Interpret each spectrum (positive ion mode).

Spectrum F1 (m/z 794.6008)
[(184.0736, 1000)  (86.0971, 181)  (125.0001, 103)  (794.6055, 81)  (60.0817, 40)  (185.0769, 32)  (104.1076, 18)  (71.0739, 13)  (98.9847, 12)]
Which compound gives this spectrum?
Peaks explained: 184.0736 C5H15NO4P+, 125.0001 C2H6O4P+, 86.0971 C5H12N+. C46H85NO7P+; most likely C46H84NO7P as [M+H]+. No structure assigned. RT = 13.2 min

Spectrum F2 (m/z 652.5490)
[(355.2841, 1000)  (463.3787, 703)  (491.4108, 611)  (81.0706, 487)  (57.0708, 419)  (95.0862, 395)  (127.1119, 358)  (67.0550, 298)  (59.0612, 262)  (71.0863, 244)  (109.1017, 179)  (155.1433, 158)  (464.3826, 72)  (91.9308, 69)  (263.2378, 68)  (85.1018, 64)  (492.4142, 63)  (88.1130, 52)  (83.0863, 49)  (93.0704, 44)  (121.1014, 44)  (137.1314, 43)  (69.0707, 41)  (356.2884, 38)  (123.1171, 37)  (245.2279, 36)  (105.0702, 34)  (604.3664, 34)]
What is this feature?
Fragment formulas: 491.4108 C31H55O4+, 463.3787 C29H51O4+, 355.2841 C21H39O4+. Lipid: TG 36:2 (C39H70O6, [M+NH4]+). RT = 13.6 min

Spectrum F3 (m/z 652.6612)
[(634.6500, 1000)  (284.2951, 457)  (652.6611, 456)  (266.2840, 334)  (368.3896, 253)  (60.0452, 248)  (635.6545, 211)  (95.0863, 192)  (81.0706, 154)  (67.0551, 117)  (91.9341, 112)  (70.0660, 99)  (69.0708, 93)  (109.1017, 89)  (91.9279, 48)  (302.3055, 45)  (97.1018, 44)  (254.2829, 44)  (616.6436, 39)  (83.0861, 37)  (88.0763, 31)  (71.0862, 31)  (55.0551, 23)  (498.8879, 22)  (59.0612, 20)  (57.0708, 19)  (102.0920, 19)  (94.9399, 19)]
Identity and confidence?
The precursor loses H2O (water) to 634.6500. Level 3: C42H85NO3 | [M+H]+ | Cer 42:0;O2 or isomer. Sum composition; the individual chains are not resolved. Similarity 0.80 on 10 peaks. RT = 15.2 min

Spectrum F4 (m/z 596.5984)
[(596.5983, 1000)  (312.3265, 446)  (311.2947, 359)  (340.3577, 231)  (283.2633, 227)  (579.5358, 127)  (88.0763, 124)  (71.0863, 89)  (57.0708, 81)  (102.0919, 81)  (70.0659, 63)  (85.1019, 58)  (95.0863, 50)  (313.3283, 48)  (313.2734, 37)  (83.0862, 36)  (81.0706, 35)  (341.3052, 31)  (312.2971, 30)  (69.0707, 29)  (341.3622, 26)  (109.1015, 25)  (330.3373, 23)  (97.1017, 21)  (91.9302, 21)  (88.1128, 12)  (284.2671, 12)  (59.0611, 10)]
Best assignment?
Peaks explained: 340.3577 C22H46NO+, 312.3265 C20H42NO+, 311.2947 C20H39O2+. Ion formula C38H78NO3+; adduct and structure open. Likely class: Fatty Acyls. RT = 14.4 min

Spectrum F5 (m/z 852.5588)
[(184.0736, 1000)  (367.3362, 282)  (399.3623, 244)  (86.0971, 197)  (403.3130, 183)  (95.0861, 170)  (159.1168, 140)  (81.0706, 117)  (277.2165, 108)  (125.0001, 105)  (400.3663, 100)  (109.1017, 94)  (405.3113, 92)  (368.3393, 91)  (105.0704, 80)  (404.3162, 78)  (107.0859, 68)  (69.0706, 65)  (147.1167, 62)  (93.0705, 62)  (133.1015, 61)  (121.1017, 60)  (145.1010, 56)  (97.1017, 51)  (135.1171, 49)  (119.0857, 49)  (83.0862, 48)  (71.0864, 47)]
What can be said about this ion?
Assigned ions: 399.3623 C28H47O+, 367.3362 C27H43+, 184.0736 C5H15NO4P+, 86.0971 C5H12N+. Level 3: PC 42:11 | C50H78NO8P | [M+H]+. RT = 14.7 min

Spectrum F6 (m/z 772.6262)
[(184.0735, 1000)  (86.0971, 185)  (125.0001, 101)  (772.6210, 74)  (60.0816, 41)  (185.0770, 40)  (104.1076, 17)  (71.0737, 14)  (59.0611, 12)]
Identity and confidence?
Fragments: 184.0735 C5H15NO4P+, 125.0001 C2H6O4P+, 86.0971 C5H12N+, 60.0816 C3H10N+. [M+H]+ of PC O-36:2, C44H86NO7P. RT = 13.7 min

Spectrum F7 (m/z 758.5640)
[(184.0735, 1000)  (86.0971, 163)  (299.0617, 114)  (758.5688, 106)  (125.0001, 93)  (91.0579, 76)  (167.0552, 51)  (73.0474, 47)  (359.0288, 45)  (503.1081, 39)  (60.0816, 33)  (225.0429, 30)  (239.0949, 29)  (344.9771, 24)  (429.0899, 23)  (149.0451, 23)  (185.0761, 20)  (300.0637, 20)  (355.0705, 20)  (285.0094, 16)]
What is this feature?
Peaks explained: 184.0735 C5H15NO4P+, 125.0001 C2H6O4P+, 86.0971 C5H12N+. [M+H]+ of PC 34:2, C42H80NO8P. RT = 16.4 min

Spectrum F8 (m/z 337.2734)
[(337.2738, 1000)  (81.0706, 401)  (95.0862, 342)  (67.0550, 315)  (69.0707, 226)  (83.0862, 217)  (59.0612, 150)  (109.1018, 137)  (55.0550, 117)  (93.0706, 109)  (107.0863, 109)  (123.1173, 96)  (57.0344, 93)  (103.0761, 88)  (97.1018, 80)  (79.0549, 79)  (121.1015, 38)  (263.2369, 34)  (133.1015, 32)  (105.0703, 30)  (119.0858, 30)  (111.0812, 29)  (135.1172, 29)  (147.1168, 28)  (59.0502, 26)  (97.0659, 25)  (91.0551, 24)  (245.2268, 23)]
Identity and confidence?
Fragments: 95.0862 C7H11+, 81.0706 C6H9+, 69.0707 C5H9+, 67.0550 C5H7+. Ion formula C21H37O3+; adduct and structure open. May be an in-source fragment. RT = 13.6 min

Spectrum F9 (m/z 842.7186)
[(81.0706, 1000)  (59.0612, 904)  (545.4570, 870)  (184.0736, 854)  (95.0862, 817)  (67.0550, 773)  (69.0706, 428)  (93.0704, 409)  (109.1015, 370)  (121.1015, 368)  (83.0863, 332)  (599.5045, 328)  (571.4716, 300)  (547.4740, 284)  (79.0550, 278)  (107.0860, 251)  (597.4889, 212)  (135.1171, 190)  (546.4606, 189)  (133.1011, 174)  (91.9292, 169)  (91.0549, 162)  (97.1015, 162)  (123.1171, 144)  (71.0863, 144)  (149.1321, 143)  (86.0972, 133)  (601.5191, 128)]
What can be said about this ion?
Formula only (level 4): ion C53H96NO6+; adduct uncertain. RT = 15.4 min

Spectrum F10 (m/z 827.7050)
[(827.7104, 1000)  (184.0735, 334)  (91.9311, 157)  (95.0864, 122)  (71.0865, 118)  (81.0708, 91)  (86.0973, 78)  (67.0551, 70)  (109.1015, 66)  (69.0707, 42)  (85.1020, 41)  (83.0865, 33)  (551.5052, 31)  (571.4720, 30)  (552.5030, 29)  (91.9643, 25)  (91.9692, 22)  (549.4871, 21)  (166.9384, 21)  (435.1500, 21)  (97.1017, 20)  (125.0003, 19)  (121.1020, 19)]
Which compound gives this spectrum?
Main product ions: 184.0735 C5H15NO4P+, 95.0864 C7H11+, 86.0973 C5H12N+, 81.0708 C6H9+, 71.0865 C5H11+, 67.0551 C5H7+. SM 43:2;O2, C48H95N2O6P, [M+H]+; sphingomyelin by its class-specific fragments. RT = 16.4 min

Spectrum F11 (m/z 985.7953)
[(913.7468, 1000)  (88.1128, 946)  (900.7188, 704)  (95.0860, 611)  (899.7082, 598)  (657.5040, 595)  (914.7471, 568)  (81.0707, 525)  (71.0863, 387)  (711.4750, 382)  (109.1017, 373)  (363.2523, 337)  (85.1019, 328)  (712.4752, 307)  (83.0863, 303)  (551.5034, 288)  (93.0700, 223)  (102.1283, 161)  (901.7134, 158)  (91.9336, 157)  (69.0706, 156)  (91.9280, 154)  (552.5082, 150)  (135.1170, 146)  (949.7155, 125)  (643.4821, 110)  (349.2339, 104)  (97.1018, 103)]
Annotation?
Ion formula C63H105N2O6+; adduct and structure open. Another ion of the same compound would help confirm this. RT = 15.6 min

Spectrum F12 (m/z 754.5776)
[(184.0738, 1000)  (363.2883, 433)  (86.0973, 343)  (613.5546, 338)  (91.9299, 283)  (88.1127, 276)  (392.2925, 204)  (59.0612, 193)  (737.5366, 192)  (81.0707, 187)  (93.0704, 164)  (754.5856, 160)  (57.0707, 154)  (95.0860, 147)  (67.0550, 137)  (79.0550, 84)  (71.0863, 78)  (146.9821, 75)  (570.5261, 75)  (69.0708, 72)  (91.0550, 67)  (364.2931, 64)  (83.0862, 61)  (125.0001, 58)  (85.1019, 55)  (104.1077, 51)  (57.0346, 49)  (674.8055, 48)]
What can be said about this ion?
Fragment formulas: 392.2925 C20H43NO4P+, 363.2883 C23H39O3+, 184.0738 C5H15NO4P+, 88.1127 C5H14N+, 86.0973 C5H12N+, 81.0707 C6H9+. Ion formula C43H81NO7P+; adduct and structure open. Likely class: Glycerophospholipids. RT = 13.6 min

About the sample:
Organism or sample type: Homo sapiens
MS platform: Q-Exactive
Preparation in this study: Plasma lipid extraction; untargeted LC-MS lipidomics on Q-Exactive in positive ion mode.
Clinical group: early-stage lung cancer
Material: plasma
Method: positive mode LC-MS, Q-Exactive
Dataset: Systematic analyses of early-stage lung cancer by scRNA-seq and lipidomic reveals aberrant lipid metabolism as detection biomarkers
